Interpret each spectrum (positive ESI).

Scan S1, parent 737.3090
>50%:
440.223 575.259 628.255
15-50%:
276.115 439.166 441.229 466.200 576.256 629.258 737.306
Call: C39H46FN2O11+; most likely C39H45FN2O11 as [M+H]+. No structure assigned. Likely class: Pyrroles. Estimated probability 0.96. It comes off at 4.7 min.

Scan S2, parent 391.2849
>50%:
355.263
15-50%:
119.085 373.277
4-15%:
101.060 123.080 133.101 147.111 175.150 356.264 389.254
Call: The ion is C24H39O4+. Estimated probability 1.00. It comes off at 4.8 min.
Assigned peaks: 101.060 C5H9O2+; 119.085 C9H11+; 123.080 C8H11O+; 133.101 C10H13+; 355.263 C24H35O2+

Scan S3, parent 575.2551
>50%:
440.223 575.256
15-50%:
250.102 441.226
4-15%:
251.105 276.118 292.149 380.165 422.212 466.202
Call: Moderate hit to para-Hydroxyatorvastatin, CC(C)c1c(C(=O)Nc2ccc(O)cc2)c(-c2ccccc2)c(-c2ccc(F)cc2)n1CCC(O)CC(O)CC(=O)O; C33H35FN2O6 as [M+H]+. The formula is firmer than the structure. Could also be ortho-Hydroxyatorvastatin (CC(C)c1c(C(=O)Nc2ccccc2O)c(-c2ccccc2)c(-c2ccc(F)cc2)n1CCC(O)CC(O)CC(=O)O). It comes off at 4.6 min.
Assigned peaks: 250.102 C17H13FN+; 276.118 C19H15FN+; 292.149 C20H19FN+; 575.256 precursor

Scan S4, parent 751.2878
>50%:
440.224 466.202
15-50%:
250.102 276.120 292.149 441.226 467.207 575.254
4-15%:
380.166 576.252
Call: C39H44FN2O12+; most likely C39H43FN2O12 as [M+H]+. No structure assigned. Likely class: Pyrroles. Estimated probability 0.92. It comes off at 4.3 min.
Assigned peaks: 250.102 C17H13FN+; 292.149 C20H19FN+; 380.166 C23H23FNO3+; 575.254 C33H36FN2O6+; 576.252 C37H35FNO4+
Chance of each structure for C39H43FN2O12 [M+H]+: CC(C)c1c(C(=O)Nc2ccc(OC3OC(C(=O)O)C(O)C(O)C3O)cc2)c(-c2ccccc2)c(-c2ccc(F)cc2)n1CCC(O)CC(O)CC(=O)O (in silico), p=6%; CC(C)c1c(C(=O)Nc2ccccc2OC2OC(C(=O)O)C(O)C(O)C2O)c(-c2ccccc2)c(-c2ccc(F)cc2)n1CCC(O)CC(O)CC(=O)O (in silico), p=6%; other, p=88%

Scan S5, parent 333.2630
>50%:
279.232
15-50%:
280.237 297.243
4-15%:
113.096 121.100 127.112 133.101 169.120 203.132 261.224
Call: C18H37O5+; most likely C18H36O5 as [M+H]+. No structure assigned. Likely class: Fatty Acyls. Estimated probability 0.96. It comes off at 4.9 min.
Assigned peaks: 113.096 C7H13O+; 121.100 C9H13+; 127.112 C8H15O+; 133.101 C10H13+; 279.232 C18H31O2+; 297.243 C18H33O3+
Chance of each structure for C18H36O5 [M+H]+: 10,11,12-trihydroxyoctadecanoic acid, CCCCCCC(O)C(O)C(O)CCCCCCCCC(=O)O, p=9%; 9,11,12-trihydroxyoctadecanoic acid, CCCCCCC(O)C(O)CC(O)CCCCCCCC(=O)O, p=4%; 9,10,12-trihydroxyoctadecanoic acid, CCCCCCC(O)CC(O)C(O)CCCCCCCC(=O)O, p=4%; Isophloionolic acid, O=C(O)CCCCCCCC(O)C(O)CCCCCCCCO, p=3%; other, p=80%

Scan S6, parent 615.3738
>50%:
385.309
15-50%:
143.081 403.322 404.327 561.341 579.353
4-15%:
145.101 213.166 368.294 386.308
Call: The ion is C32H55O11+. Estimated probability 0.91. It comes off at 4.3 min.
Assigned peaks: 145.101 C11H13+; 385.309 C26H41O2+; 403.322 C26H43O3+; 404.327 C26H44O3+•; 561.341 C32H49O8+; 579.353 C32H51O9+

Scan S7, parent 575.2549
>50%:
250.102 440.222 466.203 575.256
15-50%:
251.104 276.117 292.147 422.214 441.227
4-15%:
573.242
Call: para-Hydroxyatorvastatin, CC(C)c1c(C(=O)Nc2ccc(O)cc2)c(-c2ccccc2)c(-c2ccc(F)cc2)n1CCC(O)CC(O)CC(=O)O or a close isomer (C33H35FN2O6, [M+H]+). Estimated probability 0.94. It comes off at 5.2 min.
Assigned peaks: 250.102 C17H13FN+; 276.117 C19H15FN+; 292.147 C20H19FN+; 575.256 precursor
Chance of each structure for C33H35FN2O6 [M+H]+: para-Hydroxyatorvastatin, CC(C)c1c(C(=O)Nc2ccc(O)cc2)c(-c2ccccc2)c(-c2ccc(F)cc2)n1CCC(O)CC(O)CC(=O)O, p=40%; ortho-Hydroxyatorvastatin, CC(C)c1c(C(=O)Nc2ccccc2O)c(-c2ccccc2)c(-c2ccc(F)cc2)n1CCC(O)CC(O)CC(=O)O, p=12%; other, p=48%

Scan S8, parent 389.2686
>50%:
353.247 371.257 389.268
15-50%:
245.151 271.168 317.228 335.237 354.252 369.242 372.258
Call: The ion is C24H37O4+. Likely class: Steroids and steroid derivatives. Estimated probability 1.00. It comes off at 4.5 min.
Assigned peaks: 271.168 C18H23O2+; 317.228 C24H29+; 335.237 C24H31O+; 353.247 C24H33O2+; 371.257 C24H35O3+; 389.268 precursor

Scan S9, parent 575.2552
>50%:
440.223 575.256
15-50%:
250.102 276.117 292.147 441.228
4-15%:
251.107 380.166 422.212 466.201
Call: Formula C33H35FN2O6, ion [M+H]+. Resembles para-Hydroxyatorvastatin (c1cc(-c2c(-c3ccccc3)c(C(=O)Nc3ccc(O)cc3)c(C(C)C)n2CCC(O)CC(O)CC(=O)O)ccc1F) but not peak for peak; possibly an isomer. Alternative with the same formula: ortho-Hydroxyatorvastatin (CC(C)c1c(C(=O)Nc2ccccc2O)c(-c2ccccc2)c(-c2ccc(F)cc2)n1CCC(O)CC(O)CC(=O)O). It comes off at 4.6 min.
Assigned peaks: 250.102 C17H13FN+; 276.117 C19H15FN+; 575.256 precursor

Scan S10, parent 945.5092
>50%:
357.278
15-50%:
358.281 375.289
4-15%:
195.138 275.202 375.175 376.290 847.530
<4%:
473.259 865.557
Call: The ion is C48H81O14S2+. Likely class: Steroids and steroid derivatives. Estimated probability 0.99. It comes off at 4.5 min.
Assigned peaks: 195.138 C12H19O2+; 357.278 C24H37O2+
Chance of each structure for C24H40O7S [2M+H]+: Ursodeoxycholic acid 3-sulfate, CC(CCC(=O)O)C1CCC2C3C(O)CC4CC(OS(=O)(=O)O)CCC4(C)C3CCC12C, p=13%; CC(CCC(=O)O)C1CCC2C3CCC4CC(OS(=O)(=O)O)CCC4(C)C3CC(O)C12C, p=12%; deoxycholic acid 12-sulfate, CC(CCC(=O)O)C1CCC2C3CCC4CC(O)CCC4(C)C3CC(OS(=O)(=O)O)C12C, p=6%; Chenodeoxycholic acid sulfate, CC(CCC(=O)O)C1CCC2C3C(OS(=O)(=O)O)CC4CC(O)CCC4(C)C3CCC12C, p=4%; other, p=65%

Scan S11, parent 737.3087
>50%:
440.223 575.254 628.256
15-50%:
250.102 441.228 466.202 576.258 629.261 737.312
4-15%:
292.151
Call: C39H46FN2O11+; most likely C39H45FN2O11 as [M+H]+. No structure assigned. Likely class: Pyrroles. Estimated probability 0.97. It comes off at 4.6 min.
Assigned peaks: 250.102 C17H13FN+; 575.254 C33H36FN2O6+; 737.312 precursor

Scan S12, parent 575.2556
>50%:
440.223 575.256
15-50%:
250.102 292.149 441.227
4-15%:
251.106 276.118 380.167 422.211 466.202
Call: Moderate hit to para-Hydroxyatorvastatin, CC(C)c1c(C(=O)Nc2ccc(O)cc2)c(-c2ccccc2)c(-c2ccc(F)cc2)n1CCC(O)CC(O)CC(=O)O; C33H35FN2O6 as [M+H]+. The formula is firmer than the structure. Alternative with the same formula: ortho-Hydroxyatorvastatin (CC(C)c1c(C(=O)Nc2ccccc2O)c(-c2ccccc2)c(-c2ccc(F)cc2)n1CCC(O)CC(O)CC(=O)O). Possibly an in-source product of S11. It comes off at 4.6 min.
Assigned peaks: 250.102 C17H13FN+; 276.118 C19H15FN+; 292.149 C20H19FN+; 575.256 precursor

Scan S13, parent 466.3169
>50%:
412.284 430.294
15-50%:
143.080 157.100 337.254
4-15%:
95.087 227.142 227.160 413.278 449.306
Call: glycocholic acid, CC(CCC(=O)NCC(=O)O)C1CCC2C3C(O)CC4CC(O)CCC4(C)C3CC(O)C12C or a close isomer (C26H43NO6, [M+H]+). Likely class: Steroids and steroid derivatives. Estimated probability 0.94. It comes off at 4.4 min.
Assigned peaks: 157.100 C12H13+; 227.142 C16H19O+; 337.254 C24H33O+; 412.284 C26H38NO3+; 413.278 C22H39NO6+•; 430.294 C26H40NO4+
Chance of each structure for C26H43NO6 [M+H]+: glycocholic acid, CC(CCC(=O)NCC(=O)O)C1CCC2C3C(O)CC4CC(O)CCC4(C)C3CC(O)C12C, p=44%; CC(CCC(=O)NCC(=O)O)C1CCC2C3(O)CCC4CC(O)CCC4(C)C3CC(O)C12C, p=12%; glycohyocholic acid, CC(CCC(=O)NCC(=O)O)C1CCC2C3C(O)C(O)C4CC(O)CCC4(C)C3CCC12C, p=4%; other, p=40%

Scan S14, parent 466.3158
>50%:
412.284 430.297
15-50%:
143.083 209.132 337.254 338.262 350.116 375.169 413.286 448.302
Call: C26H43NO6, [M+H]+: glycocholic acid or an isomer (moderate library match). CC(CCC(=O)NCC(=O)O)C1CCC2C3C(O)CC4CC(O)CCC4(C)C3CC(O)C12C. (Lipids and lipid-like molecules > Steroids and steroid derivatives). It comes off at 4.4 min.
Assigned peaks: 209.132 C16H17+; 337.254 C24H33O+; 338.262 C24H34O+•; 412.284 C26H38NO3+; 430.297 C26H40NO4+; 448.302 C26H42NO5+

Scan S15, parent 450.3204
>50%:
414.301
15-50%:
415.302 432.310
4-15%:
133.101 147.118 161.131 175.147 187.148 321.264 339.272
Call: Glycoursodeoxycholic acid, CC(CCC(=O)NCC(=O)O)C1CCC2C3C(O)CC4CC(O)CCC4(C)C3CCC12C or a close isomer (C26H43NO5, [M+H]+). Likely class: Steroids and steroid derivatives. Estimated probability 0.92. It comes off at 4.9 min.
Assigned peaks: 133.101 C10H13+; 161.131 C12H17+; 175.147 C13H19+; 187.148 C14H19+; 321.264 C17H37O5+; 414.301 C26H40NO3+; 432.310 C26H42NO4+

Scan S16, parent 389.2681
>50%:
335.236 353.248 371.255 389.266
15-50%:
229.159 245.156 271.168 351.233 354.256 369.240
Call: The ion is C24H37O4+. Likely class: Steroids and steroid derivatives. Estimated probability 1.00. It comes off at 4.5 min.
Assigned peaks: 229.159 C16H21O+; 271.168 C18H23O2+; 335.236 C24H31O+; 353.248 C24H33O2+; 354.256 C24H34O2+•; 371.255 C24H35O3+; 389.266 precursor

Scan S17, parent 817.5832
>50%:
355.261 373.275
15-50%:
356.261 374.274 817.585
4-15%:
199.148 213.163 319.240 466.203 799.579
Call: The ion is C48H81O10+. Likely class: Steroids and steroid derivatives. Estimated probability 1.00. It comes off at 4.8 min.
Assigned peaks: 199.148 C15H19+; 213.163 C16H21+; 319.240 C24H31+; 355.261 C24H35O2+; 373.275 C24H37O3+; 817.585 precursor
Chance of each structure for C24H40O5 [2M+H]+: cholic acid, CC(CCC(=O)O)C1CCC2C3C(O)CC4CC(O)CCC4(C)C3CC(O)C12C, p=30%; other, p=70%

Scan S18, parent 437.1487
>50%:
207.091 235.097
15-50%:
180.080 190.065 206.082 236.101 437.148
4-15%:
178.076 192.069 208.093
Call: C22H21ClN6O2, seen as [M+H]+. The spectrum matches Losartan carboxylic acid, c1(-c2ccccc2-c2ccc(Cn3c(CCCC)nc(Cl)c3C(=O)O)cc2)nn[nH]n1 (MSI level 2). Regioisomers cannot be ruled out by MS2. Compound class: Benzenoids > Benzene and substituted derivatives. It comes off at 4.7 min.
Assigned peaks: 178.076 C14H10+•; 180.080 C13H10N+; 190.065 C14H8N+; 207.091 C14H11N2+; 235.097 C14H11N4+ from *Cc1ccc(-c2ccccc2-c2nn[nH]n2)cc1; 437.148 precursor

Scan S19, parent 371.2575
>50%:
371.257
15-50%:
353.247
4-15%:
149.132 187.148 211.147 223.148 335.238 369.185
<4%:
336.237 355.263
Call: The ion is C24H35O3+. Estimated probability 0.96. It comes off at 4.7 min.
Assigned peaks: 149.132 C11H17+; 187.148 C14H19+; 211.147 C16H19+; 223.148 C17H19+; 335.238 C24H31O+; 353.247 C24H33O2+; 371.257 precursor

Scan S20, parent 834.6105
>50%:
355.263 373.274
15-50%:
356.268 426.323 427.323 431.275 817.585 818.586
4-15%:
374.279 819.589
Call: The ion is C48H84NO10+. Likely class: Steroids and steroid derivatives. Estimated probability 0.97. It comes off at 4.8 min.
Assigned peaks: 355.263 C24H35O2+; 373.274 C24H37O3+; 426.323 C24H44NO5+; 427.323 C31H41N+•; 431.275 C33H35+; 817.585 C48H81O10+; 818.586 C48H82O10+•

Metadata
Organism or sample type: Homo sapiens
MS platform: maXis
Study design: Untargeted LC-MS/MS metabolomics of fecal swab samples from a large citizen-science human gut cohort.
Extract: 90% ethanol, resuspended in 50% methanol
Material: feces
Clinical group: unhealthy (not otherwise specified)
Study: AmericanGut3K dataset
